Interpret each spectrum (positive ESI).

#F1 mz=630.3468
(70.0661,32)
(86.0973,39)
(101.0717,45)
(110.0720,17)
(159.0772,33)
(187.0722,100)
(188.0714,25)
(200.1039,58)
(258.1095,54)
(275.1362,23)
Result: Likely formula C27H47N7O10 ([M+H]+, ion C27H48N7O10+). Likely class: Carboxylic acids and derivatives. Confidence 0.96. RT = 10.0 min

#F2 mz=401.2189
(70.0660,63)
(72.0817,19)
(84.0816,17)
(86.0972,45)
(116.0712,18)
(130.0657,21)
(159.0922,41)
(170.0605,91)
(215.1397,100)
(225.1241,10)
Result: Peaks explained: 215.1397 C10H19N2O3+, 170.0605 C11H8NO+, 86.0972 C5H12N+, 70.0660 C4H8N+. Likely formula C21H28N4O4 ([M+H]+, ion C21H29N4O4+). Confidence 1.00. RT = 10.0 min.
Structure candidates for C21H28N4O4 [M+H]+, most likely first: 0.43 CC(C)C(NC(=O)C1CCCN1C(=O)C(N)Cc1c[nH]c2ccccc12)C(=O)O | 0.03 CC(C)C(NC(=O)C(N)Cc1c[nH]c2ccccc12)C(=O)N1CCCC1C(=O)O | 0.54 none of these

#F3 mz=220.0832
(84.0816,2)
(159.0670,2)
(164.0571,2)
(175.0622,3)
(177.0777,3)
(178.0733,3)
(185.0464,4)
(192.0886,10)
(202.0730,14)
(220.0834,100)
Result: Neutral losses: H2O (water) to 202.0730, CO (carbon monoxide) to 192.0886. [M+H]+ of C9H9N5O2; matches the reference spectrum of c12ncc(C(=O)CC)nc1c(=O)nc(N)[nH]2. RT = 10.0 min

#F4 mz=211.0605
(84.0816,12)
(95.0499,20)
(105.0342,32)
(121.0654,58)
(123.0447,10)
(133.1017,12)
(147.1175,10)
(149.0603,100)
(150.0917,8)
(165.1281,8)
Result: Fragments: 149.0603 C9H9O2+, 121.0654 C8H9O+, 105.0342 C7H5O+, 95.0499 C6H7O+. Level 4: C10H11O5+. RT = 10.1 min

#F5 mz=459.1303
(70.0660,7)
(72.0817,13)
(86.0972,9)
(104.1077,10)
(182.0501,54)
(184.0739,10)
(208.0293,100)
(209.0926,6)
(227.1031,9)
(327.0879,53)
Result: Main product ions: 227.1031 C10H15N2O4+, 209.0926 C10H13N2O3+, 104.1077 C5H14NO+, 86.0972 C5H12N+, 72.0817 C4H10N+, 70.0660 C4H8N+. Likely formula C16H22N6O8S ([M+H]+, ion C16H23N6O8S+). Likely class: Purine nucleosides. Confidence 0.94. RT = 10.1 min.
Structure candidates for C16H22N6O8S [M+H]+, most likely first: 0.44 CSc1nc(NC(=O)NC(C(=O)O)C(C)O)c2ncn(C3OC(CO)C(O)C3O)c2n1 | 0.04 CSc1nc(N(C(N)=O)C(C(=O)O)C(C)O)c2ncn(C3OC(CO)C(O)C3O)c2n1 | 0.52 none of these

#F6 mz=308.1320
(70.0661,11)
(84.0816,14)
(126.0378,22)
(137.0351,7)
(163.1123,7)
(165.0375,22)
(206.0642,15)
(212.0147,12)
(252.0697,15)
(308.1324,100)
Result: Assigned ions: 165.0375 C9H9OS+, 126.0378 C6H8NS+. Ion C16H22NO3S+; neutral C16H21NO3S, RDBE 7; structure open. RT = 10.1 min

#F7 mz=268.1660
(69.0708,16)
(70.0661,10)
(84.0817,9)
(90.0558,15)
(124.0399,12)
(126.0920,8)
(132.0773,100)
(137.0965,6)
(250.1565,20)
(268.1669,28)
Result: Assigned ions: 250.1565 C13H20N3O2+, 132.0773 C4H10N3O2+, 124.0399 C6H6NO2+, 90.0558 C3H8NO2+, 70.0661 C4H8N+, 69.0708 C5H9+. Likely formula C13H21N3O3 ([M+H]+, ion C13H22N3O3+). Confidence 0.74. RT = 10.1 min

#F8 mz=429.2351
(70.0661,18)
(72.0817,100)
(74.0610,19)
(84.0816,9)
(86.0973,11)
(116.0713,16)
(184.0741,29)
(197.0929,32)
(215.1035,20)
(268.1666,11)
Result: Main product ions: 215.1035 C9H15N2O4+, 197.0929 C9H13N2O3+, 74.0610 C3H8NO+, 72.0817 C4H10N+. Likely formula C19H32N4O7 ([M+H]+, ion C19H33N4O7+). Likely class: Carboxylic acids and derivatives. Confidence 0.90. RT = 10.2 min.
Structure candidates for C19H32N4O7 [M+H]+, most likely first: 0.13 CC(=O)NC(C)C(=O)NC(C(=O)NC(C(=O)N1CCCC1C(=O)O)C(C)C)C(C)O (in silico) | 0.87 none of these

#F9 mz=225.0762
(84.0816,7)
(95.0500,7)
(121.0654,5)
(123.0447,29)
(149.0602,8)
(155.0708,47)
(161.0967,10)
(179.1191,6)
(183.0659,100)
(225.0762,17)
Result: Peaks explained: 183.0659 C9H11O4+, 155.0708 C8H11O3+. Likely formula C11H12O5 ([M+H]+, ion C11H13O5+). Confidence 0.86. RT = 10.2 min.
Structure candidates for C11H12O5 [M+H]+, most likely first: 0.26 COc1cc(C=O)cc(OC)c1OC(C)=O | 0.74 none of these

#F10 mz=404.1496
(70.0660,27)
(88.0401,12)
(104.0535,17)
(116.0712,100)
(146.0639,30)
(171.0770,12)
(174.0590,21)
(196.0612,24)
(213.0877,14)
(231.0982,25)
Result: Fragment formulas: 231.0982 C9H15N2O5+, 146.0639 C6H12NOS+, 116.0712 C5H10NO2+, 70.0660 C4H8N+. Likely formula C16H25N3O7S ([M+H]+, ion C16H26N3O7S+). Likely class: Carboxylic acids and derivatives. Confidence 1.00. RT = 10.2 min.
Structure candidates for C16H25N3O7S [M+H]+, most likely first: 0.22 CSCCC(NC(C)=O)C(=O)NC(CC(=O)O)C(=O)N1CCCC1C(=O)O (in silico) | 0.78 none of these

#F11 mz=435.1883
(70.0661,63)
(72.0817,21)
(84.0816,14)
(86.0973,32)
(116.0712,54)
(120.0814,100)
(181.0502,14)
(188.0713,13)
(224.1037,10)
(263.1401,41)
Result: Fragments: 120.0814 C8H10N+, 116.0712 C5H10NO2+, 70.0661 C4H8N+. Likely formula C20H26N4O7 ([M+H]+, ion C20H27N4O7+). Confidence 0.98. RT = 10.2 min.
Structure candidates for C20H26N4O7 [M+H]+, most likely first: 0.18 NC(CC(=O)O)C(=O)NCC(=O)NC(Cc1ccccc1)C(=O)N1CCCC1C(=O)O (in silico) | 0.82 none of these

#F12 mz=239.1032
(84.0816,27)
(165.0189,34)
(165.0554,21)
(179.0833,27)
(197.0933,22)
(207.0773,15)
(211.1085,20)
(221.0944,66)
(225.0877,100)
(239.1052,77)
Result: Main product ions: 225.0877 C10H13N2O4+, 221.0944 C11H13N2O3+, 165.0189 C8H5O4+, 84.0816 C5H10N+. Likely formula C11H14N2O4 ([M+H]+, ion C11H15N2O4+). Confidence 0.85. RT = 10.2 min.
Structure candidates for C11H14N2O4 [M+H]+, most likely first: 0.27 Gly-Tyr, NCC(=O)NC(Cc1ccc(O)cc1)C(=O)O | 0.73 none of these

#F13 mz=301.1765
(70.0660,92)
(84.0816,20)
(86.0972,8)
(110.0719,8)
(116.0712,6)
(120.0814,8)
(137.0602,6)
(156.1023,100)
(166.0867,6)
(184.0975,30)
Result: Peaks explained: 184.0975 C9H14NO3+, 156.1023 C8H14NO2+, 84.0816 C5H10N+, 70.0660 C4H8N+. Likely formula C14H24N2O5 ([M+H]+, ion C14H25N2O5+). Likely class: Carboxylic acids and derivatives. Confidence 0.91. RT = 10.2 min.
Structure candidates for C14H24N2O5 [M+H]+, most likely first: 0.13 CC(O)CC(=O)N1CCCC1C(=O)NC(C(=O)O)C(C)C (in silico) | 0.87 none of these

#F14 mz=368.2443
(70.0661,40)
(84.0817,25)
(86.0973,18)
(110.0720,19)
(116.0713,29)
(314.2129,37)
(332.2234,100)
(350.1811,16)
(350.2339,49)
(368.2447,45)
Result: Fragments: 350.2339 C20H32NO4+, 332.2234 C20H30NO3+, 314.2129 C20H28NO2+, 70.0661 C4H8N+. Ion formula C20H34NO5+; adduct and structure open. Confidence 0.99. RT = 10.3 min

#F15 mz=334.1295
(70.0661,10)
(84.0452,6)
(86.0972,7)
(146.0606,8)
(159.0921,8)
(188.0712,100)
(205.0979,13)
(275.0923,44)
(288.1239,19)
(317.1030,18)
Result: Fragment formulas: 317.1030 C17H17O6+, 288.1239 C16H18NO4+, 275.0923 C15H15O5+, 188.0712 C11H10NO2+. Likely formula C17H19NO6 ([M+H]+, ion C17H20NO6+). Likely class: Carboxylic acids and derivatives. Confidence 0.98. RT = 10.3 min

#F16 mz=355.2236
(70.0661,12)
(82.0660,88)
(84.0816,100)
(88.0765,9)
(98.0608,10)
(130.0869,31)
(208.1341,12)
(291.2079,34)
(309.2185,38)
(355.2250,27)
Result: Ion formula C18H31N2O5+; adduct and structure open. This ion alone may not settle the call. Confidence 0.93. RT = 10.3 min

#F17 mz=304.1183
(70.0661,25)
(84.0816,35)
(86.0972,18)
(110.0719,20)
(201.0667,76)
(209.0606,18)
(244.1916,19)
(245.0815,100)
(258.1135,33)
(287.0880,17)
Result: Fragment formulas: 258.1135 C15H16NO3+, 245.0815 C14H13O4+, 84.0816 C5H10N+. Ion formula C16H18NO5+; adduct and structure open. Confidence 0.99. RT = 10.3 min

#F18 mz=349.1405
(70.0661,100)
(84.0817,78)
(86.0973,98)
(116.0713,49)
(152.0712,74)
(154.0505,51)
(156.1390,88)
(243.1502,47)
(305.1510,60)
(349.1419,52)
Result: Assigned ions: 305.1510 C16H21N2O4+, 154.0505 C7H8NO3+, 152.0712 C8H10NO2+, 86.0973 C5H12N+, 84.0817 C5H10N+, 70.0661 C4H8N+. Ion formula C17H21N2O6+; adduct and structure open. Confidence 0.95. RT = 10.3 min

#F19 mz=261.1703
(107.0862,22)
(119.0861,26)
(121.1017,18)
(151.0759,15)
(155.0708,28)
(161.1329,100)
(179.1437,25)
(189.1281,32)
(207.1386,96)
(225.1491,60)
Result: Assigned ions: 207.1386 C13H19O2+, 161.1329 C12H17+. Likely formula C13H24O5 ([M+H]+, ion C13H25O5+). Confidence 0.99. RT = 10.4 min

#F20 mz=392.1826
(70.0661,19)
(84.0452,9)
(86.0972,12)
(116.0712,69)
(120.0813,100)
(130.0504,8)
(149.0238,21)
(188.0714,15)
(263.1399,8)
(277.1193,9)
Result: Fragment formulas: 149.0238 C8H5O3+, 120.0813 C8H10N+, 116.0712 C5H10NO2+, 70.0661 C4H8N+. Likely formula C19H25N3O6 ([M+H]+, ion C19H26N3O6+). Confidence 0.98. RT = 10.4 min

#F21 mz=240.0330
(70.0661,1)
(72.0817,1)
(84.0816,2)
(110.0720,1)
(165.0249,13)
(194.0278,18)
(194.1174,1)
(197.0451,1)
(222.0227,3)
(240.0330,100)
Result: Peaks explained: 222.0227 C10H8NO3S+, 194.0278 C9H8NO2S+. Likely formula C10H9NO4S ([M+H]+, ion C10H10NO4S+). Confidence 0.71. RT = 10.4 min.
Structure candidates for C10H9NO4S [M+H]+, most likely first: 0.06 3-(1,3-benzothiazol-6-yl)-2,3-dihydroxypropanoic acid, O=C(O)C(O)C(O)c1ccc2ncsc2c1 | 0.05 3-(1,3-benzothiazol-2-yl)-2,3-dihydroxypropanoic acid, O=C(O)C(O)C(O)c1nc2ccccc2s1 | 0.89 none of these

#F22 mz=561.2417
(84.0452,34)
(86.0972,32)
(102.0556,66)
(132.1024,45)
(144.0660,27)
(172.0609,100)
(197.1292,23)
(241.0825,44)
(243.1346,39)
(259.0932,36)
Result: Fragments: 259.0932 C10H15N2O6+, 243.1346 C11H19N2O4+, 241.0825 C10H13N2O5+, 172.0609 C7H10NO4+, 132.1024 C6H14NO2+, 102.0556 C4H8NO2+. Likely formula C23H36N4O12 ([M+H]+, ion C23H37N4O12+). Likely class: Polypeptides. Confidence 0.96. RT = 10.4 min.
Structure candidates for C23H36N4O12 [M+H]+, most likely first: 0.17 CCC(C)C(NC(=O)C(CCC(=O)O)NC(=O)C(CCC(=O)O)NC(=O)C(CCC(=O)O)NC(C)=O)C(=O)O (in silico) | 0.83 none of these

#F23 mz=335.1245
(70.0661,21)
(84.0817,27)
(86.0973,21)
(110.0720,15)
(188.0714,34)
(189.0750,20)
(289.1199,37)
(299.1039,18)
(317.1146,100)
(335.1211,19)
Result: Likely formula C16H18N2O6 ([M+H]+, ion C16H19N2O6+). Confidence 0.84. RT = 10.4 min.
Structure candidates for C16H18N2O6 [M+H]+, most likely first: 0.20 O=C(O)CCC(NC(Cc1c[nH]c2ccccc12)C(=O)O)C(=O)O | 0.80 none of these

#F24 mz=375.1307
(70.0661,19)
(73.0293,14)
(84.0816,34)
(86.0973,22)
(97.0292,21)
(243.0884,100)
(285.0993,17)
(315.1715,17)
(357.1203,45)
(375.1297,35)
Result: Peaks explained: 357.1203 C17H17N4O5+, 84.0816 C5H10N+. Likely formula C17H18N4O6 ([M+H]+, ion C17H19N4O6+). Likely class: Pteridines and derivatives. Confidence 0.90. RT = 10.4 min.
Structure candidates for C17H18N4O6 [M+H]+, most likely first: 0.21 Vitamin B2 aldehyde, Cc1cc2nc3c(=O)[nH]c(=O)nc-3n(CC(O)C(O)C(O)C=O)c2cc1C | 0.14 Cc1cc2nc3c(=O)[nH]c(=O)nc-3n(CC3OC(O)C(O)C3O)c2cc1C | 0.65 none of these

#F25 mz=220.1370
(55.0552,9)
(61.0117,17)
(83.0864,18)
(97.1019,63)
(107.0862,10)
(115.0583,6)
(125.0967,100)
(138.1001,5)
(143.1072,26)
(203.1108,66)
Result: Assigned ions: 203.1108 C10H19O2S+, 125.0967 C8H13O+, 97.1019 C7H13+. Ion formula C10H22NO2S+; adduct and structure open. Likely class: Lactones. Confidence 0.96. RT = 10.4 min

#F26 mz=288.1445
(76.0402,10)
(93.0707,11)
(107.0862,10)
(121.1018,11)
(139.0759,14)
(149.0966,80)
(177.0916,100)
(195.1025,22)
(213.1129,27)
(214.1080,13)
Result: Fragments: 213.1129 C11H17O4+, 177.0916 C11H13O2+, 149.0966 C10H13O+. Likely formula C13H21NO6 ([M+H]+, ion C13H22NO6+). Confidence 0.94. RT = 10.4 min

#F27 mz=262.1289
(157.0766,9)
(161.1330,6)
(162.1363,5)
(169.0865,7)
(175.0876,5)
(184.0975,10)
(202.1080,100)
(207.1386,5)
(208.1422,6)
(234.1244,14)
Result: Fragments: 202.1080 C9H16NO4+, 184.0975 C9H14NO3+. Likely formula C11H19NO6 ([M+H]+, ion C11H20NO6+). Likely class: Carboxylic acids and derivatives. Confidence 0.93. RT = 10.5 min.
Structure candidates for C11H19NO6 [M+H]+, most likely first: 0.15 CC(=O)OCC(C)(C)C(O)C(=O)NCCC(=O)O (in silico) | 0.04 CC(=O)OC(=O)CCNC(=O)C(O)C(C)(C)CO | 0.81 none of these

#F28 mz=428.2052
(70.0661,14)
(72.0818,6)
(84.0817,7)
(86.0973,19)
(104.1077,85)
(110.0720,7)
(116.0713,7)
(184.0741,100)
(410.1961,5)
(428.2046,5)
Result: Assigned ions: 184.0741 C5H15NO4P+, 104.1077 C5H14NO+, 86.0973 C5H12N+. Lipid LPC 9:1;O2 (C17H34NO9P, [M+H]+); chains and positions are not fixed. Confidence 0.96. RT = 10.5 min

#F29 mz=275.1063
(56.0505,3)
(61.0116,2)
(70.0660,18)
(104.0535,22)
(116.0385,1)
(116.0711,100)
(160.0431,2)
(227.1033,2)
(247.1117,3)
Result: Main product ions: 116.0711 C5H10NO2+, 104.0535 C4H10NS+. Likely formula C11H18N2O4S ([M+H]+, ion C11H19N2O4S+). Likely class: Carboxylic acids and derivatives. Confidence 1.00. RT = 10.5 min.
Structure candidates for C11H18N2O4S [M+H]+, most likely first: 0.23 CSCCC(NC=O)C(=O)N1CCCC1C(=O)O (in silico) | 0.77 none of these

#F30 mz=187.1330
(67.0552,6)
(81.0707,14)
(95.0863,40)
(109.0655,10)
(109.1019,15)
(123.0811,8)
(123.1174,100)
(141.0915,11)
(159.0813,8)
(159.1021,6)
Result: Peaks explained: 123.1174 C9H15+, 109.1019 C8H13+, 109.0655 C7H9O+, 95.0863 C7H11+, 81.0707 C6H9+. Level 3: related to the [M+H]+ ion of Geranic acid, CC(C)=CCCC(C)=CC(=O)O, with +H2O (+18.0106 Da). That gives C10H19O3+. The link is tentative. RT = 10.6 min

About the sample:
Sample origin: Mus musculus
MS platform: Q-Exactive
Preparation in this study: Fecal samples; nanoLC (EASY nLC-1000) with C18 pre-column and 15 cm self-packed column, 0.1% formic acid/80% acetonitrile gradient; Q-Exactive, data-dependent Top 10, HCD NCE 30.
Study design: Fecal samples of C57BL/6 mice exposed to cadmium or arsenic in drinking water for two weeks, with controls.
Run details: strain: C57BL/6; medium: drinking water; time: 2 weeks exposure; material: feces; method: nanoLC Q-Exactive positive DDA
Study: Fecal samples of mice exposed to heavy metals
